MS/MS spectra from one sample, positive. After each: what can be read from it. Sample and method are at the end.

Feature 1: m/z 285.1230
69.0702  39 C5H9+
70.0655  155 C4H8N+
72.0811  109 C4H10N+
81.0701  41 C6H9+
84.0810  223 C5H10N+
86.0966  196
95.0856  41 C7H11+
105.0699  37 C8H9+
107.0854  38 C8H11+
110.0713  38
114.0662  33
116.0706  44 C5H10NO2+
121.0647  32 C8H9O+
123.0439  45 C7H7O2+
127.0867  58 C6H11N2O+
129.1022  33
130.0650  144 C9H8N+
130.0863  32 C6H12NO2+
132.0804  35 C9H10N+
155.0819  39 C7H11N2O2+
161.0600  49 C10H9O2+
175.0755  35 C11H11O2+
188.0678  37
222.0764  35
250.0712  40
267.1127  54 C16H15N2O2+ loss of H2O
267.1599  29
285.1233  1000 C16H17N2O3+ precursor
Assignment: The ion is C16H17N2O3+. RT 120 s.

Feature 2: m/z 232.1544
55.0547  49 C4H7+
62.0605  49 C2H8NO+
70.0655  65 C4H8N+
72.0811  1000 C4H10N+
73.0844  61
84.0809  47 C5H10N+
86.0965  180 C5H12N+
132.1021  57 C6H14NO2+
186.0914  33
196.1331  114 C11H18NO2+ loss of 2 H2O
214.1448  196 C11H20NO3+ loss of H2O
215.1474  38
Assignment: The ion is C11H22NO4+. RT 133 s.

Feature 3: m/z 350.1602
70.0655  90
72.0811  51
84.0809  134
86.0965  94
114.0663  321
116.0705  75
123.0441  267 C7H7O2+
130.0863  43
145.0648  116 C10H9O+
149.0598  742 C9H9O2+
150.0633  58
159.0804  36
161.0598  71 C10H9O2+
179.0702  54 C10H11O3+
187.0754  270 C12H11O2+
205.0859  184 C12H13O3+
227.1072  41 C15H15O2+
251.1079  38
255.1006  58 C16H15O3+ loss of C2H9NO3
271.0600  244
279.1012  377 C18H15O3+ loss of H9NO3
280.1045  90
290.1486  37
297.1115  1000 C18H17O4+ loss of 2 H2O + NH3
298.1151  210
315.1216  35
333.0064  44
333.1338  76 C18H21O6+ loss of NH3
Assignment: C18H24NO6+; most likely C18H20O6 as [M+NH4]+. No structure assigned. RT 135 s.

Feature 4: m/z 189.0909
67.0546  43 C5H7+
79.0544  33
84.0808  36
91.0543  212 C7H7+ loss of C5H6O2
104.0455  32
105.0699  96 C8H9+ loss of C4H4O2
117.0700  184 C9H9+ loss of C3H4O2
119.0854  92 C9H11+ loss of C3H2O2
120.0808  50
128.0620  39
130.0251  34
133.0647  65 C9H9O+ loss of C3H4O
133.1011  228
143.0856  193 C11H11+ loss of CH2O2
145.0651  48 C10H9O+ loss of C2H4O
145.1010  82 C11H13+ loss of CO2
147.0805  118 C10H11O+ loss of C2H2O
161.0709  38
161.0962  1000 C11H13O+ loss of CO
162.0549  35
162.0999  136
171.0806  69 C12H11O+ loss of H2O
189.0910  530 C12H13O2+ precursor
Assignment: The ion is C12H13O2+. RT 141 s.

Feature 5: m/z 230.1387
67.0546  39
69.0702  32
76.0396  53 C2H6NO2+
81.0701  198 C6H9+
93.0700  40 C7H9+
99.0805  1000 C6H11O+
100.0837  62
109.1012  230 C8H13+
121.1011  40
133.1012  179
137.0963  35
147.1168  47
151.1118  125 C10H15O+ loss of CH5NO3
155.0703  37
156.0651  55 C7H10NO3+ loss of C4H10O
166.1225  44 C10H16NO+ loss of CH2O2 + H2O
173.1174  45 C9H17O3+ loss of C2H3NO
193.1230  56
211.1335  44
212.1279  112 C11H18NO3+ loss of H2O
230.1393  165 C11H20NO4+ precursor
Assignment: The ion is C11H20NO4+. RT 142 s.

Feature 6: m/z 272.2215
67.0546  64 C5H7+
70.0655  60 C4H8N+
81.0700  119 C6H9+
84.0809  53 C5H10N+
93.0700  58 C7H9+
95.0493  49 C6H7O+
95.0855  110 C7H11+
107.0491  108 C7H7O+
107.0855  60 C8H11+
109.1013  78 C8H13+
121.1014  57
123.0440  162 C7H7O2+
131.0855  58 C10H11+
145.1010  48 C11H13+
147.1167  53 C11H15+
168.0805  69
173.1327  126 C13H17+ loss of C2H13NO3
179.0337  92
191.1431  68 C13H19O+ loss of C2H11NO2
196.1119  75
209.1535  70 C13H21O2+ loss of C2H9NO
211.1328  83
222.1850  51 C14H24NO+ loss of CH6O2
245.0692  81
254.2114  492 C15H28NO2+ loss of H2O
255.2145  104
256.1329  228
272.2216  1000 C15H30NO3+ precursor
Assignment: C15H30NO3+; most likely C15H29NO3 as [M+H]+. No structure assigned. RT 167 s.
Structure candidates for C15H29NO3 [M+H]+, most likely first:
0.40 COC(=O)CCCCCCCC1CCC(O)C(C)N1
0.60 none of these

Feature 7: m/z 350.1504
81.0701  146 C6H9+
84.0809  255 C5H10N+
86.0965  138 C5H12N+
91.0542  264 C7H7+
93.0700  117 C7H9+
95.0855  128 C7H11+
107.0491  189 C7H7O+
107.0856  132 C8H11+
109.1014  122 C8H13+
114.0426  125
120.0808  420 C8H10N+
130.0651  339 C9H8N+
134.0601  121 C8H8NO+
146.0599  244 C9H8NO+
157.0761  365 C10H9N2+
158.0599  165 C10H8NO+
175.0867  326 C10H11N2O+
189.1024  271 C11H13N2O+
205.0974  323 C11H13N2O2+
217.0979  187 C12H13N2O2+
226.0944  252
268.1050  158
286.1151  368
287.1990  116
304.1438  231 C19H18N3O+ loss of CH2O2
332.1391  1000 C20H18N3O2+ loss of H2O
333.1405  285
350.1517  304 C20H20N3O3+ precursor
Assignment: C20H20N3O3+; most likely C20H19N3O3 as [M+H]+. No structure assigned. RT 168 s.
Structure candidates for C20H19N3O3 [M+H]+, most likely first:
0.50 O=C1NC(Cc2ccccc2)C(=O)N2C1CC1(O)c3ccccc3NC21
0.06 O=C1NC(Cc2cn(O)c3ccccc23)C(=O)NC1Cc1ccccc1
0.44 none of these

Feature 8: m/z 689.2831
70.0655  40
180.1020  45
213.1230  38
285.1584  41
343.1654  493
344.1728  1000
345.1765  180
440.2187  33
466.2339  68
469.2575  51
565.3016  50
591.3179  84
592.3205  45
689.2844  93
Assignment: Not annotated. RT 169 s.

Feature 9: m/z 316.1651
81.0700  66
84.0809  91 C5H10N+
86.0965  236 C5H12N+
93.0699  59
107.0855  76
127.1228  65 C7H15N2+
130.0650  225 C9H8N+
134.0600  116 C8H8NO+
145.1010  57
146.0601  185 C9H8NO+
155.1179  222 C8H15N2O+
157.0761  326 C10H9N2+
158.0601  174 C10H8NO+
171.1129  407 C8H15N2O2+
175.0866  345 C10H11N2O+
183.1131  167 C9H15N2O2+
185.0707  72 C11H9N2O+
243.1501  133 C15H19N2O+ loss of C2H3NO2
253.1951  146
270.1595  290 C16H20N3O+ loss of CH2O2
271.1623  62
271.2050  247
274.1064  64
297.2206  143
298.1543  1000 C17H20N3O2+ loss of H2O
299.1576  238
299.1994  109
316.1652  355 C17H22N3O3+ precursor
Assignment: C17H21N3O3, [M+H]+: CC(C)CC1NC(=O)C2CC3(O)c4ccccc4NC3N2C1=O or an isomer (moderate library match). Belongs to Organoheterocyclic compounds / Indoles and derivatives. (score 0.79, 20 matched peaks). RT 173 s.

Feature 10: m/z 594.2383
70.0655  80 C4H8N+
72.0811  59 C4H10N+
84.0809  61 C5H10N+
86.0965  81 C5H12N+
119.0854  87 C9H11+
123.0805  105 C8H11O+
126.0219  1000 C2H8NO3S+
133.1012  115
147.1167  58 C11H15+
149.0959  67 C10H13O+
175.1116  75 C12H15O+
180.1023  67 C10H14NO2+
199.1477  64 C15H19+
208.0627  183 C7H14NO4S+
211.1478  129 C16H19+
223.1231  73
225.1639  140 C17H21+
229.1587  251 C16H21O+
243.1742  259 C17H23O+
317.2258  67 C24H29+
335.2365  343 C24H31O+
336.2398  76
353.2477  621 C24H33O2+
354.2505  200
460.2522  66
478.2621  910 C22H40NO10+
479.2655  278
496.2727  96 C26H42NO6S+ loss of H2O4S
Assignment: C26H44NO10S2+; most likely C26H43NO10S2 as [M+H]+. No structure assigned. Likely class: Steroids and steroid derivatives. RT 177 s.
Structure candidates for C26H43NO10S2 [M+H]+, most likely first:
0.08 CC(CCC(=O)NCCS(=O)(=O)O)C1CCC2C3C(OS(=O)(=O)O)CC4CC(=O)CCC4(C)C3CC(O)C12C (in silico)
0.07 CC(CCC(=O)NCCS(=O)(=O)O)C1CCC2C3C(O)C=C4CC(OS(=O)(=O)O)CCC4(C)C3CC(O)C12C
0.06 CC(CCC(=O)NCCS(=O)(=O)O)C1CCC2C3C(O)CC4CC(=O)CCC4(C)C3CC(OS(=O)(=O)O)C12C (in silico)
0.79 none of these

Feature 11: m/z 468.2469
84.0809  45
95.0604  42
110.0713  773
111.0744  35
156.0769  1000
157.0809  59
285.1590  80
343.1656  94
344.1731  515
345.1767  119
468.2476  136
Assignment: No confident match or formula. RT 180 s.

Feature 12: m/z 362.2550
67.0545  225 C5H7+
69.0702  243 C5H9+
79.0544  180 C6H7+
81.0700  531 C6H9+
93.0699  268 C7H9+
95.0855  343 C7H11+
97.0648  439 C6H9O+
97.1013  186 C7H13+
99.0805  210 C6H11O+
105.0699  181 C8H9+
107.0856  337 C8H11+
109.0648  177 C7H9O+
109.1012  295 C8H13+
119.0855  233 C9H11+
121.1012  451
123.0805  214 C8H11O+
125.0961  238 C8H13O+
131.0855  195 C10H11+
135.1168  169 C10H15+
137.0961  311 C9H13O+
147.1167  185 C11H15+
173.1172  204 C9H17O3+
189.1121  187 C9H17O4+
251.1635  195 C15H23O3+
273.1847  455 C18H25O2+ loss of H11NO4
291.1950  1000 C18H27O3+ loss of H9NO3
292.1990  169
309.2055  423 C18H29O4+ loss of 2 H2O + NH3
Assignment: C18H36NO6+; most likely C18H32O6 as [M+NH4]+. No structure assigned. RT 181 s.
Structure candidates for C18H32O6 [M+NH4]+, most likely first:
0.14 delta14-10-PhytoF, CCC(O)C=CC1OC(C(O)CCCCCCCC(=O)O)CC1O
0.07 delta14-9-PhytoF, CCC(O)C=CC(O)C1CC(O)C(CCCCCCCC(=O)O)O1
0.04 FA 18:2+4O, CCC(O)C1CC(O)C(C=CC(O)CCCCCCCC(=O)O)O1
0.03 9-hydroxy-10-oxooctadecanedioic acid, O=C(O)CCCCCCCC(=O)C(O)CCCCCCCC(=O)O
0.72 none of these

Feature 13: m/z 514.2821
70.0654  459 C4H8N+
81.0700  214 C6H9+
84.0808  432 C5H10N+
86.0966  590 C5H12N+
89.0597  406
93.0700  195 C7H9+
95.0855  212 C7H11+
116.0705  333 C5H10NO2+
121.1010  209
126.0220  1000 C2H8NO3S+
133.1011  189
145.1010  186 C11H13+
147.1164  234 C11H15+
157.1009  201 C12H13+
159.1168  237 C12H15+
180.1020  238 C10H14NO2+
208.0645  345 C7H14NO4S+
209.1316  252 C16H17+
225.1637  181 C17H21+
227.1433  226 C16H19O+
235.1487  222 C18H19+
317.2265  238 C24H29+
335.2367  854 C24H31O+
336.2401  205
337.2529  334 C24H33O+
460.2498  431 C26H38NO4S+ loss of 3 H2O
462.2662  671
478.2638  446 C26H40NO5S+ loss of 2 H2O
Assignment: The ion is C26H44NO7S+. Likely class: Steroids and steroid derivatives. RT 183 s.

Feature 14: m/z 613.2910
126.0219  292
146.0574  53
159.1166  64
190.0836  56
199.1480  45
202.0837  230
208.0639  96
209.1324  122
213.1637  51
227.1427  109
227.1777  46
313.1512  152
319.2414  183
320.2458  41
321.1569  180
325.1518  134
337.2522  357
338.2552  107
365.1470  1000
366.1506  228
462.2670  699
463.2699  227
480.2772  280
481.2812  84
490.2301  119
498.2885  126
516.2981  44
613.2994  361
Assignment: No annotation. RT 194 s.

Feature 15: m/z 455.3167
81.0701  516 C6H9+
83.0493  482 C5H7O+
93.0699  396 C7H9+
95.0855  685 C7H11+
105.0699  522 C8H9+
107.0855  701 C8H11+
109.1011  417 C8H13+
110.0713  332
119.0855  773 C9H11+
121.1012  580
133.1011  640
135.1166  322 C10H15+
145.1013  550 C11H13+
147.1168  495 C11H15+
157.1012  403 C12H13+
159.1169  740 C12H15+
161.0963  414 C11H13O+
161.1326  760 C12H17+
171.1169  332 C13H15+
173.1326  805 C13H17+
175.1482  431 C13H19+
187.1481  526 C14H19+
189.1270  474 C13H17O+
191.1431  339 C13H19O+
199.1479  420 C15H19+
201.1638  335 C15H21+
217.1587  380 C15H21O+
455.3157  1000 C29H43O4+ precursor
Assignment: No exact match. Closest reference: enoxolone, CC1(C(=O)O)CCC2(C)CCC3(C)C(=CC(=O)C4C5(C)CCC(O)C(C)(C)C5CCC43C)C2C1 ([M+H-H2O]+ 453.3363), shifted by +1.9793 (+O -CH2). Ion formula C29H43O4+. The link is tentative. RT 207 s.

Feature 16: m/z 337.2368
55.0548  392 C4H7+
67.0546  362 C5H7+
69.0703  560 C5H9+
81.0700  1000 C6H9+
83.0857  299 C6H11+
93.0699  554 C7H9+
95.0492  323 C6H7O+
95.0856  656 C7H11+
105.0698  381 C8H9+
107.0856  628 C8H11+
109.0649  336 C7H9O+
109.1014  789 C8H13+
119.0856  536 C9H11+
121.1010  760
123.1169  830 C9H15+
125.0961  333 C8H13O+
133.1013  468
135.0804  460 C9H11O+
135.1169  396 C10H15+
138.0914  305
145.1011  409 C11H13+
147.1167  382 C11H15+
153.0911  485 C9H13O2+
164.0702  815
208.0959  443
212.0746  635
301.2155  594 C20H29O2+ loss of 2 H2O
319.2258  650 C20H31O3+ loss of H2O
Assignment: The ion is C20H33O4+. RT 208 s.

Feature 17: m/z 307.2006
83.0857  41 C6H11+
122.0964  329 C8H12N+
126.0913  70 C7H12NO+
164.1070  115 C10H14NO+
182.1176  1000 C10H16NO2+
183.1209  115
247.1804  169 C15H23N2O+ loss of C2H4O2
248.1835  33
307.2008  97 C17H27N2O3+ precursor
Assignment: Best ion formula, uncertain: C17H27N2O3+. RT 212 s.

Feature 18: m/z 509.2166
184.0733  96
411.2506  1000 C24H36NaO4+ loss of H2O4S
412.2540  286
429.2610  540 C24H38NaO5+ loss of SO3
430.2643  166
Assignment: C24H38NaO8S+; most likely C24H38O8S as [M+Na]+. No structure assigned. Likely class: Steroids and steroid derivatives. RT 218 s.
Structure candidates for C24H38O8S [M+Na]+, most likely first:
0.13 CC(CCC(=O)O)C1CCC2C3C(O)CC4CC(OS(=O)(=O)O)CCC4(C)C3CC(=O)C12C (in silico)
0.13 CC(CCC(=O)O)C1CCC2C3C(OS(=O)(=O)O)CC4CC(=O)CCC4(C)C3CC(O)C12C
0.03 CC(CCC(=O)O)C1CCC2C3C(=O)CC4CC(O)CCC4(C)C3CC(OS(=O)(=O)O)C12C (in silico)
0.71 none of these

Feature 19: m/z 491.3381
81.0701  553 C6H9+
93.0698  477 C7H9+
95.0855  775 C7H11+
105.0699  494 C8H9+
107.0855  669 C8H11+
109.1012  495 C8H13+
119.0855  676 C9H11+
121.1012  672
131.0855  439 C10H11+
133.1012  685
135.1169  458 C10H15+
145.1012  662 C11H13+
147.1169  574 C11H15+
149.1325  421 C11H17+
157.1012  405 C12H13+
159.1169  973 C12H15+
161.1326  885 C12H17+
171.1170  419 C13H15+
173.1326  1000 C13H17+
175.1483  516 C13H19+
185.1326  391 C14H17+
187.1481  689 C14H19+
191.1429  593 C13H19O+
199.1483  374 C15H19+
205.1587  405 C14H21O+
263.1631  351 C16H23O3+
437.3044  393 C29H41O3+ loss of 3 H2O
455.3158  454 C29H43O4+ loss of 2 H2O
Assignment: The ion is C29H47O6+. RT 218 s.

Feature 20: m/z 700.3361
124.0758  150 C7H10NO+
134.0965  99 C9H12N+
136.1122  40
162.0912  76 C10H12NO+
180.1020  1000 C10H14NO2+
181.1054  71
205.1338  69 C12H17N2O+
243.1491  351 C15H19N2O+
244.1522  51
273.0903  110
285.0910  141
285.1593  418
286.1629  60
287.1055  362
288.1080  34
303.1696  383 C17H23N2O3+
304.1740  67
330.2164  61 C19H28N3O2+
398.1747  50
410.1745  724 C19H28N3O5S+
411.1776  129
451.1761  46
575.2531  96 C28H39N4O7S+
576.2553  40
Assignment: C35H50N5O8S+; most likely C35H49N5O8S as [M+H]+. No structure assigned. Likely class: Tetrapyrroles and derivatives. RT 219 s.
Structure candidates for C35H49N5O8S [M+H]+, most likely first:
0.06 CCC1=C(C)C(Cc2[nH]c(Cc3[nH]c(CC4NC(=O)C(C)=C4CC)c(C)c3CCC(=O)O)c(CCC(=O)NCCS(=O)(=O)O)c2C)NC1=O (in silico)
0.05 CCC1=C(C)C(Cc2[nH]c(Cc3[nH]c(CC4NC(=O)C(C)=C4CC)c(C)c3CCC(=O)NCCS(=O)(=O)O)c(CCC(=O)O)c2C)NC1=O (in silico)
0.89 none of these

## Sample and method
Organism or sample type: Mus musculus
Acquired on: Q Exactive
Preparation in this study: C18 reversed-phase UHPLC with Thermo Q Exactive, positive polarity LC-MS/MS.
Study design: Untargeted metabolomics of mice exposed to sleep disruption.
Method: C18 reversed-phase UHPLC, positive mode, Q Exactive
Treatment: sleep disruption (group not specified)
Strain: C57BL/6N
Project: ONR MouseStudy
Repository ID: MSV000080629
